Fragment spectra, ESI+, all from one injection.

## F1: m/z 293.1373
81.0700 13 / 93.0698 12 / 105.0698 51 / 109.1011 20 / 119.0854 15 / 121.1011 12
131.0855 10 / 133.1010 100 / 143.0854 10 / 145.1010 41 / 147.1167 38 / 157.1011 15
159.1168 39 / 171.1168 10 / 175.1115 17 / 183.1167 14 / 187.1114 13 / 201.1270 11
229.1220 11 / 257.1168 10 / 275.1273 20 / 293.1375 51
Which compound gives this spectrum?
Ion formula probably C16H21O5+. Retention 175 s.
Annotated peaks: 81.0700: C6H9+; 93.0698: C7H9+; 105.0698: C8H9+; 109.1011: C8H13+; 119.0854: C9H11+; 121.1011: C9H13+; 131.0855: C10H11+; 133.1010: C10H13+; 143.0854: C11H11+; 145.1010: C11H13+; 147.1167: C11H15+; 157.1011: C12H13+; 159.1168: C12H15+; 171.1168: C13H15+; 175.1115: C12H15O+; 183.1167: C14H15+; 187.1114: C13H15O+; 201.1270: C14H17O+; 229.1220: C15H17O2+; 257.1168: C16H17O3+; 275.1273: C16H19O4+; 293.1375: precursor

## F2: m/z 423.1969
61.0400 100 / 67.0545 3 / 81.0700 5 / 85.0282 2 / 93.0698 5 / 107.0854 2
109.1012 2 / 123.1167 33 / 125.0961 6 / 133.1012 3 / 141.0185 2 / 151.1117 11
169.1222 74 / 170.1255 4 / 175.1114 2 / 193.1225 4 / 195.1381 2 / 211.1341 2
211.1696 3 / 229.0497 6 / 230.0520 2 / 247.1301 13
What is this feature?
Composition C17H31N2O10+; not identified further. Another ion of the same compound would help confirm this. Retention 166 s.
Annotated peaks: 81.0700: C6H9+; 93.0698: C7H9+; 123.1167: C9H15+; 125.0961: C8H13O+; 151.1117: C10H15O+; 169.1222: C10H17O2+; 229.0497: C13H9O4+

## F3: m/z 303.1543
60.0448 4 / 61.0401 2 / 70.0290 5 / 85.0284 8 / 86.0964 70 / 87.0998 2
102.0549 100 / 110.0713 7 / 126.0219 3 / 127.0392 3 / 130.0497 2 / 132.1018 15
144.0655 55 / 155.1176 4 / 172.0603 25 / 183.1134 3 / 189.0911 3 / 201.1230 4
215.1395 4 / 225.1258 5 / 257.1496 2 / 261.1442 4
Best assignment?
Likely formula C13H22N2O6 ([M+H]+, ion C13H23N2O6+). Likely class: Carboxylic acids and derivatives. Retention 161 s.
Annotated peaks: 70.0290: C3H4NO+; 85.0284: C4H5O2+; 86.0964: C5H12N+; 102.0549: C4H8NO2+; 132.1018: C6H14NO2+; 144.0655: C6H10NO3+; 172.0603: C7H10NO4+; 201.1230: C9H17N2O3+; 215.1395: C10H19N2O3+; 261.1442: C11H21N2O5+

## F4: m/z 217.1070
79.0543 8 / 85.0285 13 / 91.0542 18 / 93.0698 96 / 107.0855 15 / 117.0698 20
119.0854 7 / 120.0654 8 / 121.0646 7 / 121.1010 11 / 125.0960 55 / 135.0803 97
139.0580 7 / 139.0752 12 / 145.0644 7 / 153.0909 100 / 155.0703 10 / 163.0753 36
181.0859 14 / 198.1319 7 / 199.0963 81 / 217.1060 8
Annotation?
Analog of Alyxialactone (CC1C(O)CC2C(CO)C(=O)OCC12); mass difference +15.9949, +O. (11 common, 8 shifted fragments) Formula C10H16O5, [M+H]+. The formula is firmer than the structure. Retention 162 s.
Annotated peaks: 79.0543: C6H7+; 91.0542: C7H7+; 93.0698: C7H9+; 107.0855: C8H11+; 117.0698: C9H9+; 119.0854: C9H11+; 121.0646: C8H9O+; 121.1010: C9H13+; 125.0960: C8H13O+; 135.0803: C9H11O+; 139.0752: C8H11O2+; 145.0644: C10H9O+; 153.0909: C9H13O2+; 163.0753: C10H11O2+; 181.0859: C10H13O3+; 199.0963: C10H15O4+; 217.1060: precursor

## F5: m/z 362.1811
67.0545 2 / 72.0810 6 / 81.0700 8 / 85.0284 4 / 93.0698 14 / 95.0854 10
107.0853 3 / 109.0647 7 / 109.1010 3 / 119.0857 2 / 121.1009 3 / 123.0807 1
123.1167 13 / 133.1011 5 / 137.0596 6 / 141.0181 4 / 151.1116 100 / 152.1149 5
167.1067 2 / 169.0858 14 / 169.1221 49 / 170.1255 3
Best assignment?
Likely formula C16H24O8 ([M+NH4]+, ion C16H28NO8+). Retention 168 s.
Annotated peaks: 81.0700: C6H9+; 85.0284: C4H5O2+; 93.0698: C7H9+; 95.0854: C7H11+; 109.0647: C7H9O+; 123.1167: C9H15+; 133.1011: C10H13+; 137.0596: C8H9O2+; 151.1116: C10H15O+; 169.0858: C9H13O3+; 169.1221: C10H17O2+

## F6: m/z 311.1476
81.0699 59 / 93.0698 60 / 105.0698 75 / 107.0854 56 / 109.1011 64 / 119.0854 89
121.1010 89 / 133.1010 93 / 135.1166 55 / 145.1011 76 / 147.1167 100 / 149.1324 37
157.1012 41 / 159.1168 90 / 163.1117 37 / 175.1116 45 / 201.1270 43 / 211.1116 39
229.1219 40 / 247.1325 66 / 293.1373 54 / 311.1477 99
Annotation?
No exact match. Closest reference: Burrodin, C=C1C(=O)OC2CC(C)C3C(O)CC(=O)C3(C)CC12 ([M+H]+ 265.1434), shifted by +46.0055 (+CH2O2). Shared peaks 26, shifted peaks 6. Likely C16H22O6, observed as [M+H]+. The link is tentative. Retention 175 s.
Annotated peaks: 81.0699: C6H9+; 93.0698: C7H9+; 105.0698: C8H9+; 107.0854: C8H11+; 109.1011: C8H13+; 119.0854: C9H11+; 121.1010: C9H13+; 133.1010: C10H13+; 135.1166: C10H15+; 145.1011: C11H13+; 147.1167: C11H15+; 149.1324: C11H17+; 157.1012: C12H13+; 159.1168: C12H15+; 163.1117: C11H15O+; 175.1116: C12H15O+; 201.1270: C14H17O+; 211.1116: C15H15O+; 229.1219: C15H17O2+; 247.1325: C15H19O3+; 293.1373: C16H21O5+; 311.1477: precursor

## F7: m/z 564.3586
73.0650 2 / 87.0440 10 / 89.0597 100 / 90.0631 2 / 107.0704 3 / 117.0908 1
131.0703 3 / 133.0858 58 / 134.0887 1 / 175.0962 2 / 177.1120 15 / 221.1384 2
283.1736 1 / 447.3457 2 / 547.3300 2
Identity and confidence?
[M+NH4]+, C24H50O13, OCCOCCOCCOCCOCCOCCOCCOCCOCCOCCOCCOCCO, dodecaethylene glycol [level 2]. Class: Organic oxygen compounds / Organooxygen compounds. Retention 178 s.
Annotated peaks: 73.0650: C4H9O+; 87.0440: C4H7O2+; 89.0597: C4H9O2+; 117.0908: C6H13O2+; 131.0703: C6H11O3+; 133.0858: C6H13O3+; 175.0962: C8H15O4+; 177.1120: C8H17O4+; 221.1384: C10H21O5+; 547.3300: C24H51O13+

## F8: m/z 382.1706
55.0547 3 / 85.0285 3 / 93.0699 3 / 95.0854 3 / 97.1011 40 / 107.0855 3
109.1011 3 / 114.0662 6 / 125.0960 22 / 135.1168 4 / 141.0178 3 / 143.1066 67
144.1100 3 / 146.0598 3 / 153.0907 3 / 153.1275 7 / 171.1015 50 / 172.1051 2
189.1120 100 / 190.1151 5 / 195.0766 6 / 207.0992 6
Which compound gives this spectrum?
Likely formula C15H24O10 ([M+NH4]+, ion C15H28NO10+). Retention 164 s.
Annotated peaks: 97.1011: C7H13+; 125.0960: C8H13O+; 143.1066: C8H15O2+; 153.1275: C10H17O+; 171.1015: C9H15O3+; 189.1120: C9H17O4+

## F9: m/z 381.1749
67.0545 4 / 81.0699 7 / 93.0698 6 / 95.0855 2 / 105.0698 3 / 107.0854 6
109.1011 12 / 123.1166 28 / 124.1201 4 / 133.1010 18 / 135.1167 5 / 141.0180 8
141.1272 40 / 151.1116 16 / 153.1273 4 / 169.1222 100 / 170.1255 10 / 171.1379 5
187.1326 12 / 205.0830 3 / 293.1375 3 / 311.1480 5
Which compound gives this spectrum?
Likely formula C16H28O10 ([M+H]+, ion C16H29O10+). Retention 175 s.
Annotated peaks: 67.0545: C5H7+; 81.0699: C6H9+; 93.0698: C7H9+; 107.0854: C8H11+; 109.1011: C8H13+; 123.1166: C9H15+; 133.1010: C10H13+; 135.1167: C10H15+; 141.0180: C6H5O4+; 141.1272: C9H17O+; 151.1116: C10H15O+; 169.1222: C10H17O2+; 171.1379: C10H19O2+; 187.1326: C10H19O3+

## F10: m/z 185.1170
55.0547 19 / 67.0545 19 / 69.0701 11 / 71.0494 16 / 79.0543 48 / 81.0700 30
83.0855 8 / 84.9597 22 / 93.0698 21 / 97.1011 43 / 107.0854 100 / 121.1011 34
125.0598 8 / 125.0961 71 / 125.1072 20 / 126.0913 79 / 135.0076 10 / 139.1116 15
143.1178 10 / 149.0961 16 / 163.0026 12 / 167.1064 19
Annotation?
Composition C10H17O3+; not identified further. Retention 172 s.
Annotated peaks: 55.0547: C4H7+; 67.0545: C5H7+; 69.0701: C5H9+; 71.0494: C4H7O+; 79.0543: C6H7+; 81.0700: C6H9+; 83.0855: C6H11+; 93.0698: C7H9+; 97.1011: C7H13+; 107.0854: C8H11+; 121.1011: C9H13+; 125.0598: C7H9O2+; 125.0961: C8H13O+; 139.1116: C9H15O+; 149.0961: C10H13O+; 167.1064: C10H15O2+

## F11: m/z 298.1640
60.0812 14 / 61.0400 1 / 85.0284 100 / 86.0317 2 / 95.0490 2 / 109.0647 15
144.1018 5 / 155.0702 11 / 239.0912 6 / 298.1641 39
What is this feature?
Composition C15H24NO5+; not identified further. Another ion of the same compound would help confirm this. Retention 168 s.
Annotated peaks: 60.0812: C3H10N+; 85.0284: C4H5O2+; 109.0647: C7H9O+; 144.1018: C7H14NO2+; 155.0702: C8H11O3+; 239.0912: C12H15O5+; 298.1641: precursor

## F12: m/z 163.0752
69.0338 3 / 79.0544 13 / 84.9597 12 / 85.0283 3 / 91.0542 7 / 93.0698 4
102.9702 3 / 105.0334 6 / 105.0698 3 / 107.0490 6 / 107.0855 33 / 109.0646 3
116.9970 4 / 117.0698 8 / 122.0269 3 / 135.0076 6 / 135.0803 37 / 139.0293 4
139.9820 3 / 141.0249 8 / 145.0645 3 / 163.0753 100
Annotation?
Composition C10H11O2+; not identified further. Retention 162 s.
Annotated peaks: 69.0338: C4H5O+; 79.0544: C6H7+; 85.0283: C4H5O2+; 91.0542: C7H7+; 93.0698: C7H9+; 105.0334: C7H5O+; 105.0698: C8H9+; 107.0490: C7H7O+; 107.0855: C8H11+; 109.0646: C7H9O+; 117.0698: C9H9+; 135.0803: C9H11O+; 145.0645: C10H9O+; 163.0753: precursor

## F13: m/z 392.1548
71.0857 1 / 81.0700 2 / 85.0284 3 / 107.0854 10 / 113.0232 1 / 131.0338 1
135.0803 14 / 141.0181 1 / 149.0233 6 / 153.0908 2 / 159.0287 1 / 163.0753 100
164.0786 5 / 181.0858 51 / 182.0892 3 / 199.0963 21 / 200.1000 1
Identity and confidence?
Likely formula C16H22O10 ([M+NH4]+, ion C16H26NO10+). Retention 173 s.
Candidates for C16H22O10 [M+NH4]+, with the chance of each: CC(=CC1C(C(=O)OC2OC(C(=O)O)C(O)C(O)C2O)C1(C)C)C(=O)O: 13%; not listed: 87%
Annotated peaks: 107.0854: C8H11+; 135.0803: C9H11O+; 149.0233: C8H5O3+; 163.0753: C10H11O2+; 181.0858: C10H13O3+; 199.0963: C10H15O4+

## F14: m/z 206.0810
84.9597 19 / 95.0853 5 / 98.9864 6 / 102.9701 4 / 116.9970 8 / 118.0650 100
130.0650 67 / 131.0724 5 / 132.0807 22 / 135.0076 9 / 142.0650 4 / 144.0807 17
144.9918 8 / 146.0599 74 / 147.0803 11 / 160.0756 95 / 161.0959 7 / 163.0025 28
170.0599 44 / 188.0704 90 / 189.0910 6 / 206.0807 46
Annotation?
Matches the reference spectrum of Indolelactic acid. Formula C11H11NO3, ion [M+H]+, structure O=C(O)C(O)Cc1c[nH]c2ccccc12. No standard was run, so an isomer is possible. Belongs to Organoheterocyclic compounds > Indoles and derivatives. Retention 165 s.
Annotated peaks: 118.0650: C8H8N+; 130.0650: C9H8N+ indolylmethyl (quinolinium); 132.0807: C9H10N+; 142.0650: C10H8N+; 144.0807: C10H10N+; 146.0599: C9H8NO+; 160.0756: C10H10NO+; 170.0599: C11H8NO+; 188.0704: C11H10NO2+; 206.0807: precursor

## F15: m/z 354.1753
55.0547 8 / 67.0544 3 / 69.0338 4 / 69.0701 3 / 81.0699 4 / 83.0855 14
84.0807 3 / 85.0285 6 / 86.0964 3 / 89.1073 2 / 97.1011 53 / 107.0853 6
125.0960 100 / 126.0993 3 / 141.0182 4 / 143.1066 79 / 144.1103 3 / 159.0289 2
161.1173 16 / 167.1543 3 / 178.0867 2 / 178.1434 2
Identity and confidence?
Likely formula C14H24O9 ([M+NH4]+, ion C14H28NO9+). Retention 177 s.
Annotated peaks: 55.0547: C4H7+; 83.0855: C6H11+; 85.0285: C4H5O2+; 97.1011: C7H13+; 107.0853: C8H11+; 125.0960: C8H13O+; 141.0182: C6H5O4+; 143.1066: C8H15O2+; 161.1173: C8H17O3+

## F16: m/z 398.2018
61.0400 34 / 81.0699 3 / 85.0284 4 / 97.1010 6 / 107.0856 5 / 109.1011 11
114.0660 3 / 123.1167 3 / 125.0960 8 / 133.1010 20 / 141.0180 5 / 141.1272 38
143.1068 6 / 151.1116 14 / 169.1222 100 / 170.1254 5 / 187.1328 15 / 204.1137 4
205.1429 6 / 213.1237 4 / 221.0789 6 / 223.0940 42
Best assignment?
Likely formula C16H28O10 ([M+NH4]+, ion C16H32NO10+). Retention 176 s.
Annotated peaks: 97.1010: C7H13+; 107.0856: C8H11+; 109.1011: C8H13+; 125.0960: C8H13O+; 133.1010: C10H13+; 141.0180: C6H5O4+; 141.1272: C9H17O+; 143.1068: C8H15O2+; 151.1116: C10H15O+; 169.1222: C10H17O2+; 187.1328: C10H19O3+; 205.1429: C10H21O4+

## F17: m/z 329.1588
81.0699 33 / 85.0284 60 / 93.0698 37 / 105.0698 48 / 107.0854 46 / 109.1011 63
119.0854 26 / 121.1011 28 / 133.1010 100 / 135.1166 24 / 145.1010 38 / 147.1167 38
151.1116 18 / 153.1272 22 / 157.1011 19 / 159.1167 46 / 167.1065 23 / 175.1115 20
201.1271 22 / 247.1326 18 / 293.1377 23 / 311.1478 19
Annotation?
Composition C16H25O7+; not identified further. Retention 174 s.
Annotated peaks: 81.0699: C6H9+; 85.0284: C4H5O2+; 93.0698: C7H9+; 105.0698: C8H9+; 107.0854: C8H11+; 109.1011: C8H13+; 119.0854: C9H11+; 121.1011: C9H13+; 133.1010: C10H13+; 135.1166: C10H15+; 145.1010: C11H13+; 147.1167: C11H15+; 151.1116: C10H15O+; 153.1272: C10H17O+; 157.1011: C12H13+; 159.1167: C12H15+; 167.1065: C10H15O2+; 175.1115: C12H15O+; 201.1271: C14H17O+; 247.1326: C15H19O3+; 293.1377: C16H21O5+; 311.1478: C16H23O6+

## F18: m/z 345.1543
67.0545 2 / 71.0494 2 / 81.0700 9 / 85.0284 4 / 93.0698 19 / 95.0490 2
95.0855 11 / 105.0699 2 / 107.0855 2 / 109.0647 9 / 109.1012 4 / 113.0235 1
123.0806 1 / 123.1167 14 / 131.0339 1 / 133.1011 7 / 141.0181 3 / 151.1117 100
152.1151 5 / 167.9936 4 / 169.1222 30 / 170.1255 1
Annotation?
Likely formula C16H24O8 ([M+H]+, ion C16H25O8+). Retention 169 s.
Annotated peaks: 81.0700: C6H9+; 93.0698: C7H9+; 95.0855: C7H11+; 109.0647: C7H9O+; 123.1167: C9H15+; 133.1011: C10H13+; 151.1117: C10H15O+; 169.1222: C10H17O2+

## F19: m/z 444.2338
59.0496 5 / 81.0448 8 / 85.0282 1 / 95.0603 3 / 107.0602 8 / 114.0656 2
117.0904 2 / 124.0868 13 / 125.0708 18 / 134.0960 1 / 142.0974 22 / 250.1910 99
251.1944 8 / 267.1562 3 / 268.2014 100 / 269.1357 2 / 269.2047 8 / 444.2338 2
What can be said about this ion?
Likely formula C20H33N3O8 ([M+H]+, ion C20H34N3O8+). Retention 163 s.
Candidates for C20H33N3O8 [M+H]+, with the chance of each: CCCCCCCC(=O)NC(COC1OC(C(=O)O)C(O)C(O)C1O)Cc1cnc[nH]1 (in silico): 13%; not listed: 87%
Annotated peaks: 59.0496: C3H7O+; 81.0448: C4H5N2+; 107.0602: C6H7N2+; 124.0868: C6H10N3+; 125.0708: C6H9N2O+; 142.0974: C6H12N3O+; 250.1910: C14H24N3O+; 268.2014: C14H26N3O2+; 444.2338: precursor

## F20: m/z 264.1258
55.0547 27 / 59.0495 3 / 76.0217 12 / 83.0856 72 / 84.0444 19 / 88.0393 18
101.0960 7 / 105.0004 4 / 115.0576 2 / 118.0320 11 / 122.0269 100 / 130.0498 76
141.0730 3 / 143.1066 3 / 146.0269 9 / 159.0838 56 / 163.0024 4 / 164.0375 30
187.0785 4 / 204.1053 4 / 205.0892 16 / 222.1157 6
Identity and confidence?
Likely formula C11H21NO4S ([M+H]+, ion C11H22NO4S+). Likely class: Carboxylic acids and derivatives. Retention 171 s.
Annotated peaks: 55.0547: C4H7+; 76.0217: C2H6NS+; 83.0856: C6H11+; 84.0444: C4H6NO+; 88.0393: C3H6NO2+; 101.0960: C6H13O+; 105.0004: C3H5O2S+; 118.0320: C4H8NOS+; 122.0269: C3H8NO2S+; 130.0498: C5H8NO3+; 146.0269: C5H8NO2S+; 159.0838: C8H15OS+; 164.0375: C5H10NO3S+; 204.1053: C9H18NO2S+; 205.0892: C9H17O3S+; 222.1157: C9H20NO3S+

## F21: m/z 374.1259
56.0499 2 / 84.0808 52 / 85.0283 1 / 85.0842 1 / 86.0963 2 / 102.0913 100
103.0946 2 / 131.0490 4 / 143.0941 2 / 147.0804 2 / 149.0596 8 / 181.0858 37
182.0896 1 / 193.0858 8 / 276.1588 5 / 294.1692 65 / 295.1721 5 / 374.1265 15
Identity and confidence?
Likely formula C16H23NO7S ([M+H]+, ion C16H24NO7S+). Retention 169 s.
Candidates for C16H23NO7S [M+H]+, with the chance of each: O=C(CCCCc1ccc(O)c(OS(=O)(=O)O)c1)N1CCC(O)CC1: 46%; O=C(CCCCc1ccc(O)c(OS(=O)(=O)O)c1)N1CCCC(O)C1 (in silico): 3%; not listed: 51%
Annotated peaks: 84.0808: C5H10N+; 102.0913: C5H12NO+; 149.0596: C9H9O2+; 181.0858: C10H13O3+; 193.0858: C11H13O3+; 276.1588: C16H22NO3+; 294.1692: C16H24NO4+; 374.1265: precursor

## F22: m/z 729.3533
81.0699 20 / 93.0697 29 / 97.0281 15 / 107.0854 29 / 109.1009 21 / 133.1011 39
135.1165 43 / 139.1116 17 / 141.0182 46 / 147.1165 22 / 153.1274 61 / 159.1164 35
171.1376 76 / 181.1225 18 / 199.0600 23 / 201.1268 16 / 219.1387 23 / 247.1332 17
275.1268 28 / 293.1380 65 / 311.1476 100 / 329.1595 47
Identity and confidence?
Best formula C32H56O18 as [M+H]+; not identified further. Retention 177 s.
Annotated peaks: 81.0699: C6H9+; 93.0697: C7H9+; 97.0281: C5H5O2+; 107.0854: C8H11+; 109.1009: C8H13+; 133.1011: C10H13+; 135.1165: C10H15+; 139.1116: C9H15O+; 141.0182: C6H5O4+; 147.1165: C11H15+; 153.1274: C10H17O+; 159.1164: C12H15+; 171.1376: C10H19O2+; 181.1225: C11H17O2+; 199.0600: C9H11O5+; 201.1268: C14H17O+; 219.1387: C14H19O2+; 247.1332: C15H19O3+; 275.1268: C16H19O4+; 293.1380: C16H21O5+; 311.1476: C16H23O6+; 329.1595: C16H25O7+

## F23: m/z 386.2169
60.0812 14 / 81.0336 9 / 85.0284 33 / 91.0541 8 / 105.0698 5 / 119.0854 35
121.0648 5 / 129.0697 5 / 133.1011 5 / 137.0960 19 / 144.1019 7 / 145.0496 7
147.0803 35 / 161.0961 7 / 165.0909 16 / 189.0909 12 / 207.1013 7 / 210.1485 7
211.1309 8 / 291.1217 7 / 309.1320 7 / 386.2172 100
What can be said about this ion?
Likely formula C19H31NO7 ([M+H]+, ion C19H32NO7+). Likely class: Fatty Acyls. Retention 173 s.
Annotated peaks: 60.0812: C3H10N+; 81.0336: C5H5O+; 85.0284: C4H5O2+; 91.0541: C7H7+; 105.0698: C8H9+; 119.0854: C9H11+; 121.0648: C8H9O+; 129.0697: C10H9+; 133.1011: C10H13+; 137.0960: C9H13O+; 144.1019: C7H14NO2+; 145.0496: C6H9O4+; 147.0803: C10H11O+; 161.0961: C11H13O+; 165.0909: C10H13O2+; 189.0909: C12H13O2+; 207.1013: C12H15O3+; 210.1485: C12H20NO2+; 291.1217: C16H19O5+; 309.1320: C16H21O6+; 386.2172: precursor

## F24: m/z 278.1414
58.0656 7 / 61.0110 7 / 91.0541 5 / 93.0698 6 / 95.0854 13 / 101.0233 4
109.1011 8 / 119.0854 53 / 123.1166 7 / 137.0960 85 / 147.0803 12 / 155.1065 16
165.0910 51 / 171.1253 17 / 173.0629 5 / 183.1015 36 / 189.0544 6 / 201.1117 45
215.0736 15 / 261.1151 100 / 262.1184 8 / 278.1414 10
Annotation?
Composition C12H24NO4S+; not identified further. Retention 163 s.
Annotated peaks: 61.0110: C2H5S+; 91.0541: C7H7+; 93.0698: C7H9+; 95.0854: C7H11+; 101.0233: C4H5O3+; 109.1011: C8H13+; 119.0854: C9H11+; 123.1166: C9H15+; 137.0960: C9H13O+; 147.0803: C10H11O+; 155.1065: C9H15O2+; 165.0910: C10H13O2+; 173.0629: C8H13O2S+; 183.1015: C10H15O3+; 201.1117: C10H17O4+; 215.0736: C10H15O3S+; 261.1151: C12H21O4S+; 278.1414: precursor

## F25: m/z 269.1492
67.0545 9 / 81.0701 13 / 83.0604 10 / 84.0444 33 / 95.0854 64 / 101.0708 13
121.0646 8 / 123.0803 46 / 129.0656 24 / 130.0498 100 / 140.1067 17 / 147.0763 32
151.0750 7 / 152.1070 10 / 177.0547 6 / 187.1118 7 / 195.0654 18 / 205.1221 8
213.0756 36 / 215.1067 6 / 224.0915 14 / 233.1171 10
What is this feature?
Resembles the [M+H]+ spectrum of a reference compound (CC=CC=CC(=O)NC(CCC(N)=O)C(=O)O, m/z 241.1183); the precursor differs by +C2H4. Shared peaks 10, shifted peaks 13. Ion C13H21N2O4+, neutral C13H20N2O4. The scaffold is a hypothesis. Retention 164 s.
Annotated peaks: 67.0545: C5H7+; 81.0701: C6H9+; 83.0604: C4H7N2+; 84.0444: C4H6NO+; 95.0854: C7H11+; 101.0708: C4H9N2O+; 121.0646: C8H9O+; 123.0803: C8H11O+; 129.0656: C5H9N2O2+; 130.0498: C5H8NO3+; 140.1067: C8H14NO+; 147.0763: C5H11N2O3+; 151.0750: C9H11O2+; 224.0915: C11H14NO4+

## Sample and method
Organism: Homo sapiens
MS platform: Q Exactive
Preparation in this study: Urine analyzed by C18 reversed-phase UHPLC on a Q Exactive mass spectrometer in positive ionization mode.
Clinical group: type 1 diabetes
Method: C18 RP-UHPLC positive mode, Q Exactive
Material: urine
Dataset: SEED Grants - - Urine
Accession: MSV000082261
